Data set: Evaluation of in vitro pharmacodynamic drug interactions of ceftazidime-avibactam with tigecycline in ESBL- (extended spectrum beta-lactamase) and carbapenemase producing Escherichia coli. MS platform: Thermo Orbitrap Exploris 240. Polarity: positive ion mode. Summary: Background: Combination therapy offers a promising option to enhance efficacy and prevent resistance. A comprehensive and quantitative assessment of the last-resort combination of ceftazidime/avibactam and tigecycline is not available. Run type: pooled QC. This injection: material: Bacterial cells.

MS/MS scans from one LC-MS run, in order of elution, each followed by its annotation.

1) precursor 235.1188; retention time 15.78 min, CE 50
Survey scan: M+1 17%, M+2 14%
70.065[41] (C4H8N+)
82.053[31]
84.081[22] (C5H10N+)
110.071[100] (C5H8N3+)
122.993[15]
162.102[16] (C9H12N3+ (C2H3NO2 lost))
235.117[80] (C11H15N4O2+ (precursor))
Annotation: The ion is C11H15N4O2+. Class: Carboxylic acids and derivatives.

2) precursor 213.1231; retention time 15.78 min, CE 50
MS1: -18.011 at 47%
58.065[100] (C3H8N+)
72.044[44] (C3H6NO+)
72.081[71] (C4H10N+)
84.045[33] (C4H6NO+)
86.096[56] (C5H12N+)
100.039[49] (C4H6NO2+)
139.123[61] (C8H15N2+ (C2H2O3 lost))
200.955[36]
213.124[67] (C10H17N2O3+ (precursor))
Annotation: Ion formula probably C10H17N2O3+. May be an in-source fragment.

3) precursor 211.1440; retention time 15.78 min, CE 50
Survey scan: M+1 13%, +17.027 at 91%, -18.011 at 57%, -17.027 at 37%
70.065[100] (C4H8N+)
72.081[24] (C4H10N+)
84.044[14] (C4H6NO+)
86.096[14] (C5H12N+)
98.060[100] (C5H8NO+)
111.055[18] (C5H7N2O+)
126.055[9] (C6H8NO2+ (C5H11N lost))
138.128[10] (C9H16N+ (C2H3NO2 lost))
211.144[21] (C11H19N2O2+ (precursor))
Annotation: The ion is C11H19N2O2+. Class: Carboxylic acids and derivatives.
